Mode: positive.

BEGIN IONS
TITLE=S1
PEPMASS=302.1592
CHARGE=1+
83.049 6 C5H7O+
89.060 14 C4H9O2+
102.091 3
111.044 6 C6H7O2+
113.060 100 C6H9O2+
136.076 7
155.070 8 C8H11O3+
197.081 62 C10H13O4+
261.108 2
285.133 18 C14H21O6+ loss of NH3
END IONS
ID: C14H24NO6+; most likely C14H20O6 as [M+NH4]+. No structure assigned. Confidence 0.89. Observed at 3.5 min.

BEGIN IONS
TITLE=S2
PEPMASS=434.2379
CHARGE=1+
81.070 6 C6H9+
109.065 8 C7H9O+
113.060 100 C6H9O2+
127.075 32 C7H11O2+
153.091 3
171.102 15 C9H15O3+
181.086 6 C10H13O3+
199.097 38 C10H15O4+
243.123 22 C12H19O5+
399.202 13 C20H31O8+ loss of H2O + NH3
END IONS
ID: C20H36NO9+; most likely C20H32O9 as [M+NH4]+. No structure assigned. Confidence 0.93. Observed at 3.8 min.

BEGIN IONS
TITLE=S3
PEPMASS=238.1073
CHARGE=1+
142.123 2
150.055 12 C8H8NO2+ loss of C4H8O2
164.071 2
178.086 100 C10H12NO2+ loss of C2H4O2
192.066 2
192.102 5 C11H14NO2+ loss of CH2O2
192.138 4
197.100 7
221.081 5 C12H13O4+ loss of NH3
238.107 15 precursor
END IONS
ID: C12H16NO4+; most likely C12H15NO4 as [M+H]+. No structure assigned. Confidence 0.96. Observed at 3.2 min.

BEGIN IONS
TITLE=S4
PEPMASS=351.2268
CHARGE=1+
100.112 50 C6H14N+
102.091 33 C5H12NO+
117.139 22 C6H17N2+
123.117 16 C9H15+
143.118 47 C7H15N2O+
173.096 18 C12H13O+
193.139 18
202.107 17 C9H16NO4+
217.155 100 C10H21N2O3+
351.227 60 precursor
END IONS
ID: C19H31N2O4+; most likely C19H30N2O4 as [M+H]+. No structure assigned. Confidence 0.97. Observed at 3.1 min.

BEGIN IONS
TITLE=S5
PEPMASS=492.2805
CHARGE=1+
95.086 8 C7H11+
113.060 100 C6H9O2+
123.080 21 C8H11O+
127.075 2
151.075 13 C9H11O2+
167.107 3
169.086 6 C9H13O3+
195.102 8 C11H15O3+
213.112 8 C11H17O4+
257.138 8 C13H21O5+
END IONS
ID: Formula C23H38O10 ([M+NH4]+), rings plus double bonds: 5. No structure assigned. Observed at 4.1 min.

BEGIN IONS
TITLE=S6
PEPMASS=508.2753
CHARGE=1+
89.060 3
113.060 100 C6H9O2+
129.054 2
133.086 3
167.070 17 C9H11O3+
185.081 19 C9H13O4+
219.123 2
273.133 5 C13H21O6+
317.160 4 C15H25O7+
385.186 4
END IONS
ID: C23H42NO11+; most likely C23H38O11 as [M+NH4]+. No structure assigned. Confidence 0.85. Observed at 3.7 min.

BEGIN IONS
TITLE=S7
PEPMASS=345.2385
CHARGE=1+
98.097 14 C6H12N+
112.076 15 C6H10NO+
113.060 20 C6H9O2+
168.138 84 C10H18NO+
185.165 81 C10H21N2O+
211.144 15 C11H19N2O2+
225.196 98 C13H25N2O+
243.207 68 C13H27N2O2+
269.186 100 C14H25N2O3+ loss of C3H8O2
287.197 32 C14H27N2O4+ loss of C3H6O
END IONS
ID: C17H33N2O5+; most likely C17H32N2O5 as [M+H]+. No structure assigned. Confidence 0.84. Observed at 3.7 min.

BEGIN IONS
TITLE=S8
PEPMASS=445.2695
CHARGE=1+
100.112 40 C6H14N+
107.049 6 C7H7O+
115.087 13 C5H11N2O+
117.139 27 C6H17N2+
126.091 8 C7H12NO+
135.080 88 C9H11O+
143.118 78 C7H15N2O+
217.155 5 C10H21N2O3+
311.196 8 C16H27N2O4+
445.270 100 precursor
END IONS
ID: C25H37N2O5+; most likely C25H36N2O5 as [M+H]+. No structure assigned. Likely class: Benzene and substituted derivatives. Confidence 0.98. Observed at 3.2 min.
Candidates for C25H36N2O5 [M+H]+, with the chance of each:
- CC(C)(c1ccc(O)cc1)c1ccc(OCC(O)COC(=O)NCCCCCCN)cc1 (in silico): 0.21
- not listed: 0.79

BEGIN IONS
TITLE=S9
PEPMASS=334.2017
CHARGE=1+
107.049 2
113.060 100 C6H9O2+
127.075 2
135.080 24 C9H11O+
143.070 14 C7H11O3+
179.107 3
223.134 1
316.156 1
END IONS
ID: Ion formula C19H28NO4+; adduct and structure open. Confidence 1.00. Observed at 3.8 min.

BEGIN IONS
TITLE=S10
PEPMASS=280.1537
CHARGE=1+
101.060 97 C5H9O2+
108.081 8 C7H10N+
134.060 26 C8H8NO+
149.023 12 C8H5O3+
150.027 12
152.071 54 C8H10NO2+
180.102 91 C10H14NO2+
234.112 5 C13H16NO3+ loss of C2H6O
262.144 19 C15H20NO3+ loss of H2O
280.154 100 precursor
END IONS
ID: Ion formula C15H22NO4+; adduct and structure open. Likely class: Benzene and substituted derivatives. Confidence 0.99. Observed at 4.0 min.

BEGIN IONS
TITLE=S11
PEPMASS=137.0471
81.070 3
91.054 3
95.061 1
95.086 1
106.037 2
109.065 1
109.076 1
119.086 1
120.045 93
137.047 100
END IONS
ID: No annotation. Observed at 3.7 min.

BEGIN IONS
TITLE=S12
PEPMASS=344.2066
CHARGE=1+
87.044 5 C4H7O2+
89.060 45 C4H9O2+
113.060 6 C6H9O2+
121.101 100 C9H13+
133.086 90 C6H13O3+
151.097 96 C6H15O4+
193.122 15 C12H17O2+
239.128 48 C13H19O4+
299.185 56 C16H27O5+ loss of CH3NO
327.180 36 C17H27O6+ loss of NH3
END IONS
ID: C17H30NO6+; most likely C17H26O6 as [M+NH4]+. No structure assigned. Confidence 0.75. Observed at 4.0 min.

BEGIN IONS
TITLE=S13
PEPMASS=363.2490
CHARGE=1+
112.076 9 C6H10NO+
142.159 32 C9H20N+
159.186 8 C9H23N2+
168.138 35 C10H18NO+
185.165 100 C10H21N2O+
226.180 10 C13H24NO2+
243.207 62 C13H27N2O2+
261.217 19 C13H29N2O3+
269.186 15 C14H25N2O3+ loss of C3H10O3
287.196 72 C14H27N2O4+ loss of C3H8O2
END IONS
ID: C17H35N2O6+; most likely C17H34N2O6 as [M+H]+. No structure assigned. Confidence 0.98. Observed at 3.1 min.
Candidates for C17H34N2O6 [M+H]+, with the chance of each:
- O=C(NCCCCCCCCCNC(=O)OCCCO)OCCCO (in silico): 0.15
- not listed: 0.85

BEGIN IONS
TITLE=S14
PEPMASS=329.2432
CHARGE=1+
87.044 5 C4H7O2+
112.076 1
127.075 100 C7H11O2+
142.159 4 C9H20N+
145.086 3
168.138 2
185.165 25 C10H21N2O+
226.180 1
243.206 4 C13H27N2O2+ loss of C4H6O2
329.243 45 precursor
END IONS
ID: Best ion formula, uncertain: C17H33N2O4+. Confidence 0.85. Observed at 3.0 min.

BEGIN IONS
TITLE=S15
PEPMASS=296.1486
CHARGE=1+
99.044 57 C5H7O2+
117.055 10 C5H9O3+
121.065 7 C8H9O+
134.060 16 C8H8NO+
152.071 33 C8H10NO2+
180.102 46 C10H14NO2+
192.102 35 C11H14NO2+
233.079 12
251.090 7
296.149 100 precursor
END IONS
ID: Best ion formula, uncertain: C15H22NO5+. Confidence 0.53. Observed at 3.5 min.

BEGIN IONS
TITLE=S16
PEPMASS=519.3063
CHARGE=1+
100.112 32 C6H14N+
117.139 16 C6H17N2+
126.091 6 C7H12NO+
135.080 42 C9H11O+
143.118 62 C7H15N2O+
161.096 6 C11H13O+
173.096 4 C12H13O+
209.117 48 C12H17O3+
217.155 5 C10H21N2O3+
519.307 100 precursor
END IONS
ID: C28H43N2O7+; most likely C28H42N2O7 as [M+H]+. No structure assigned. Confidence 0.98. Observed at 3.0 min.
Candidates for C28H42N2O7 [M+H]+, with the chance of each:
- CC(C)(c1ccc(OCC(O)CO)cc1)c1ccc(OCC(O)COC(=O)NCCCCCCN)cc1 (in silico): 0.22
- not listed: 0.78

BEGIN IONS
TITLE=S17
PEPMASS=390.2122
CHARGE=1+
81.070 4
109.065 2
113.060 100 C6H9O2+
127.075 3
137.060 1
153.091 15 C9H13O2+
155.071 3
199.097 49 C10H15O4+
219.123 2
373.185 2
END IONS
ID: C18H32NO8+; most likely C18H28O8 as [M+NH4]+. No structure assigned. Confidence 0.99. Observed at 3.6 min.
Candidates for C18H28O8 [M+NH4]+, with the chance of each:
- C=C(C)C(=O)OCCOCCOCCOC(=O)C1CCCCC1C(=O)O (in silico): 0.08
- C=C(C)C(=O)OCCOCCOCCOC(=O)C1CCC(C(=O)O)CC1 (in silico): 0.08
- not listed: 0.84

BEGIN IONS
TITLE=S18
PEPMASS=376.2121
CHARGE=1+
86.097 1
113.060 100 C6H9O2+
135.081 22 C9H11O+
159.081 1
173.096 15 C12H13O+
185.081 1
191.107 61 C12H15O2+
209.117 39 C12H17O3+
341.176 2
376.211 3 precursor
END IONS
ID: Ion formula C21H30NO5+; adduct and structure open. Confidence 1.00. Observed at 3.8 min.

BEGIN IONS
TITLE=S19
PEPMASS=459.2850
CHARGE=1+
88.039 3 C3H6NO2+
100.112 9 C6H14N+
126.091 5 C7H12NO+
135.080 35 C9H11O+
143.118 53 C7H15N2O+
161.096 3 C11H13O+
170.118 11 C9H16NO2+
179.107 55 C11H15O2+
187.144 13 C9H19N2O2+
459.285 100 precursor
END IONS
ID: C26H39N2O5+; most likely C26H38N2O5 as [M+H]+. No structure assigned. Likely class: Benzene and substituted derivatives. Confidence 0.98. Observed at 3.5 min.
Candidates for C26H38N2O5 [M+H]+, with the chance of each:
- CC(C)(c1ccc(OCCO)cc1)c1ccc(OCCOC(=O)NCCCCCCN)cc1 (in silico): 0.20
- not listed: 0.80

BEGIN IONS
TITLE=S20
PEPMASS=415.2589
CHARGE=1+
100.112 6 C6H14N+
107.049 3 C7H7O+
126.091 5 C7H12NO+
135.080 54 C9H11O+
143.118 55 C7H15N2O+
170.118 7 C9H16NO2+
187.144 7 C9H19N2O2+
281.186 15 C15H25N2O3+
397.003 5
415.259 100 precursor
END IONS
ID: C24H35N2O4+; most likely C24H34N2O4 as [M+H]+. No structure assigned. Confidence 0.98. Observed at 3.4 min.
Candidates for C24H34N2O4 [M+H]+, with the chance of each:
- CC(C)(c1ccc(O)cc1)c1ccc(OCCOC(=O)NCCCCCCN)cc1 (in silico): 0.18
- not listed: 0.82

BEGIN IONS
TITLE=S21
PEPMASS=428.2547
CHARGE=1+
86.097 3
97.076 5 C5H9N2+
98.084 13
101.107 5 C5H13N2+
111.092 5 C6H11N2+
113.107 8 C6H13N2+
155.118 13 C8H15N2O+
179.070 4 C10H11O3+
279.170 25 C15H23N2O3+ from *CN1CCN(CC(O)COc2ccccc2OC)CC1
428.255 100 precursor
END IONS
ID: Neutral formula C24H33N3O4 ([M+H]+); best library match Ranolazine, SMILES COc1ccccc1OCC(O)CN1CCN(CC(O)=Nc2c(C)cccc2C)CC1. Observed at 2.9 min.

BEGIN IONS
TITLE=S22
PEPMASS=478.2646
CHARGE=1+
81.070 4 C6H9+
89.060 7 C4H9O2+
109.065 6 C7H9O+
113.060 100 C6H9O2+
127.075 40 C7H11O2+
153.091 3
155.070 8 C8H11O3+
199.096 6 C10H15O4+
243.123 17 C12H19O5+
287.149 13 C14H23O6+
END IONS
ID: C22H40NO10+ fits the precursor and fragments; [M+NH4]+ of C22H36O10. Structure not assigned. Observed at 3.9 min.

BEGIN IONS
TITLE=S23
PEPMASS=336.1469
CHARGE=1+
102.091 9
113.042 77 C6H9S+
113.060 100 C6H9O2+
123.117 12 C9H15+
133.086 15 C6H13O3+
145.086 15 C7H13O3+
151.097 22 C6H15O4+
185.063 12 C9H13O2S+
291.126 80 C13H23O5S+ loss of CH3NO
319.121 51 C14H23O6S+ loss of NH3
END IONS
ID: Best ion formula, uncertain: C14H26NO6S+. Confidence 0.84. Observed at 3.4 min.

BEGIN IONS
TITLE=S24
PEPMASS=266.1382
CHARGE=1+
83.049 9 C5H7O+
94.065 6 C6H8N+
101.060 100 C5H9O2+
120.044 14 C7H6NO+
138.055 41 C7H8NO2+
166.086 65 C9H12NO2+
178.086 19 C10H12NO2+ loss of C4H8O2
220.097 7 C12H14NO3+ loss of C2H6O
248.128 44 C14H18NO3+ loss of H2O
266.138 33 precursor
END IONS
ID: Ion formula C14H20NO4+; adduct and structure open. Confidence 1.00. Observed at 3.7 min.

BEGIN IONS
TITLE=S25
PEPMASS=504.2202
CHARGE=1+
113.060 89 C6H9O2+
127.075 13 C7H11O2+
135.081 29 C9H11O+
179.107 11 C11H15O2+
239.127 11 C13H19O4+
241.105 22 C10H18NaO5+
267.123 21 C14H19O5+
269.139 18 C14H21O5+
399.202 17 C20H31O8+
504.220 100 precursor
END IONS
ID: Ion formula C24H35NNaO9+; adduct and structure open. Likely class: Benzene and substituted derivatives. This ion alone may not settle the call. Confidence 0.94. Observed at 4.4 min.

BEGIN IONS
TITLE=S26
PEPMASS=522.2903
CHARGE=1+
89.060 12 C4H9O2+
113.060 100 C6H9O2+
133.086 15 C6H13O3+
153.091 3
181.086 7 C10H13O3+
199.096 6 C10H15O4+
244.170 3
287.149 26 C14H23O6+
331.175 5 C16H27O7+
399.201 5
END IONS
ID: C24H44NO11+; most likely C24H40O11 as [M+NH4]+. No structure assigned. Confidence 0.87. Observed at 3.9 min.

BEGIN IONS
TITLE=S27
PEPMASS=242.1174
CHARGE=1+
86.097 1
105.034 63 C7H5O+
118.065 14 C8H8N+
140.143 1
164.071 2
184.132 1
224.165 1
242.118 100 precursor
END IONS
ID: C15H16NO2+; most likely C15H15NO2 as [M+H]+. No structure assigned. Confidence 0.91. Observed at 3.0 min.
Candidates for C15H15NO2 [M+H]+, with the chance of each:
- N-(3-methoxy-2-methylphenyl)benzamide, COc1cccc(NC(=O)c2ccccc2)c1C: 0.04
- N-(4-ethoxyphenyl)benzamide, CCOc1ccc(NC(=O)c2ccccc2)cc1: 0.04
- CCN(C(=O)c1ccccc1)c1ccccc1O (in silico): 0.03
- not listed: 0.89

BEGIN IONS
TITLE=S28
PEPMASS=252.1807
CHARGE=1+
81.070 7 C6H9+
113.060 6 C6H9O2+
123.117 7 C9H15+
129.091 100 C7H13O2+
139.087 5
143.094 6
153.102 9
171.126 5
202.107 8
224.176 3
END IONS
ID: C11H26NO5+; most likely C11H22O5 as [M+NH4]+. No structure assigned. Confidence 0.94. Observed at 2.8 min.
Candidates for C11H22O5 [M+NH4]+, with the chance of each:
- 2-[2-(2-hydroxyethoxy)ethoxy]ethyl 2-methylbutanoate, CCC(C)C(=O)OCCOCCOCCO: 0.21
- CC(C)CC(=O)OCCOCCOCCO (in silico): 0.08
- 2-[2-(2-hydroxyethoxy)ethoxy]ethyl pentanoate, CCCCC(=O)OCCOCCOCCO: 0.07
- not listed: 0.64

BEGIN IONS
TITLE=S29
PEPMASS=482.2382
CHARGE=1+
113.060 44 C6H9O2+
120.045 3
132.044 4 C8H6NO+
150.055 3
178.086 23 C10H12NO2+
190.086 6 C11H12NO2+
236.091 2
264.123 1
436.197 100 C22H30NO8+ loss of C2H6O
454.206 8 C22H32NO9+ loss of C2H4
END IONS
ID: Ion formula C24H36NO9+; adduct and structure open. Confidence 0.96. Observed at 4.4 min.

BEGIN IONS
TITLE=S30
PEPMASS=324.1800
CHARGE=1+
101.060 100 C5H9O2+
105.034 3
113.060 14 C6H9O2+
135.080 1
145.086 21 C7H13O3+
163.112 2
192.102 2
262.144 5 C15H20NO3+ loss of C2H6O2
278.139 32 C15H20NO4+ loss of C2H6O
324.181 17 precursor
END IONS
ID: Ion formula C17H26NO5+; adduct and structure open. Confidence 0.99. Observed at 4.0 min.

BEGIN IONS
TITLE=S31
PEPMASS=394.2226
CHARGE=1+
107.049 2
113.060 11 C6H9O2+
114.063 1
115.075 6 C6H11O2+
120.081 2
135.080 49 C9H11O+
161.096 3
191.106 2
209.117 100 C12H17O3+ from *C(C)(C)c1ccc(OCC(O)CO)cc1
281.110 2
END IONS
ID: Bisphenol A bis(2,3-dihydroxypropyl) ether, CC(C)(c1ccc(OCC(O)CO)cc1)c1ccc(OCC(O)CO)cc1; C21H28O6, [M+NH4]+. No standard was run. Likely class: Benzene and substituted derivatives. Confidence 0.91. Observed at 3.1 min.
Candidates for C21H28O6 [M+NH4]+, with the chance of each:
- Bisphenol A bis(2,3-dihydroxypropyl) ether, CC(C)(c1ccc(OCC(O)CO)cc1)c1ccc(OCC(O)CO)cc1: 0.91
- not listed: 0.09

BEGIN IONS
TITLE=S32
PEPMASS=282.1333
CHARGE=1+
94.065 9 C6H8N+
99.044 87 C5H7O2+
117.054 19 C5H9O3+
120.044 13 C7H6NO+
138.055 40 C7H8NO2+
150.055 9 C8H8NO2+
166.086 65 C9H12NO2+
178.086 62 C10H12NO2+
236.092 12 C12H14NO4+ loss of C2H6O
282.133 100 precursor
END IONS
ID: Ion formula C14H20NO5+; adduct and structure open. Likely class: Benzene and substituted derivatives. Confidence 0.95. Observed at 3.1 min.

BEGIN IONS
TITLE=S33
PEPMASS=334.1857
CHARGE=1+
89.060 43 C4H9O2+
113.060 100 C6H9O2+
115.087 22
133.086 51 C6H13O3+
143.070 28 C7H11O3+
167.107 20 C10H15O2+
219.175 22
220.178 56
273.170 22 C14H25O5+ loss of CH3NO2
317.160 38 C15H25O7+ loss of NH3
END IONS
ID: Ion formula C15H28NO7+; adduct and structure open. Confidence 0.93. Observed at 3.2 min.

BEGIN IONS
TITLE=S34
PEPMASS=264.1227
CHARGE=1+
94.065 4
102.091 6 C5H12NO+
122.060 50 C7H8NO+
123.117 4 C9H15+
148.039 6 C8H6NO2+
150.055 6 C8H8NO2+
166.050 19 C8H8NO3+ loss of C6H10O
178.086 47 C10H12NO2+ loss of C4H6O2
194.081 100 C10H12NO3+ loss of C4H6O
202.107 3
END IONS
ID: Ion formula C14H18NO4+; adduct and structure open. Confidence 0.99. Observed at 3.2 min.

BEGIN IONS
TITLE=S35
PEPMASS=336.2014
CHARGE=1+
89.060 5 C4H9O2+
113.042 52
113.060 100 C6H9O2+
133.086 8 C6H13O3+
145.086 13 C7H13O3+
151.097 18 C6H15O4+
185.063 8
219.123 6 C10H19O5+
291.126 45
319.121 28
END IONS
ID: C15H30NO7+; most likely C15H26O7 as [M+NH4]+. No structure assigned. Confidence 0.92. Observed at 3.4 min.
Candidates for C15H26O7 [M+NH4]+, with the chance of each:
- C=C(C)C(=O)OCCOCCOCCOCCC(=O)OCC: 0.23
- not listed: 0.77

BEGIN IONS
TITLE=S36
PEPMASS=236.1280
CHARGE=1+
113.060 19 C6H9O2+
150.055 14 C8H8NO2+ loss of C5H10O
159.065 9
178.086 100 C10H12NO2+ loss of C3H6O
192.102 2
END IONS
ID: C13H18NO3+; most likely C13H17NO3 as [M+H]+. No structure assigned. Confidence 0.96. Observed at 3.6 min.
Candidates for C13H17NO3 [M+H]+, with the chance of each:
- ethyl 4-(3-oxobutylamino)benzoate, CCOC(=O)c1ccc(NCCC(C)=O)cc1: 0.31
- CC(=O)CC(C)NC(C(=O)O)c1ccccc1: 0.12
- N-(4-methoxyphenyl)-5-oxohexanamide, COc1ccc(NC(=O)CCCC(C)=O)cc1: 0.09
- not listed: 0.48

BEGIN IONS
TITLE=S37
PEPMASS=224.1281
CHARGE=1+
120.081 11 C8H10N+
133.089 10
134.096 8 C9H12N+ loss of C3H6O3
151.099 4 C9H13NO+•
178.086 38 C10H12NO2+ loss of C2H6O
179.094 7 C10H13NO2+•
180.102 4 C10H14NO2+ loss of C2H4O
196.097 8 C10H14NO3+ loss of C2H4
206.118 16 C12H16NO2+ loss of H2O
224.128 100 precursor
END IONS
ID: Ion formula C12H18NO3+; adduct and structure open. Confidence 1.00. Observed at 3.3 min.

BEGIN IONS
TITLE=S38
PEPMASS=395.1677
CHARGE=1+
113.060 1
223.095 1
241.105 26 C10H18NaO5+
309.130 1
395.168 100 precursor
END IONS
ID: C18H28NaO8+; most likely C18H28O8 as [M+Na]+. No structure assigned. Confidence 0.97. Observed at 3.8 min.
Candidates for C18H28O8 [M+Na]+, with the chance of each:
- C=C(C)C(=O)OCCOCCOCCOC(=O)C1CCCCC1C(=O)O (in silico): 0.12
- C=C(C)C(=O)OC(O)(OC(=O)C(=C)C)C(C)(C)C1OCC(C)(CO)CO1: 0.03
- not listed: 0.85

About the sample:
Species: Homo sapiens
Instrument: Q Exactive
Method: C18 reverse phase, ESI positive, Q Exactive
Clinical group: no disease reported
Material: tooth powder
Extract: methanol-water (1:1)
Study: phase2 1000 teeth
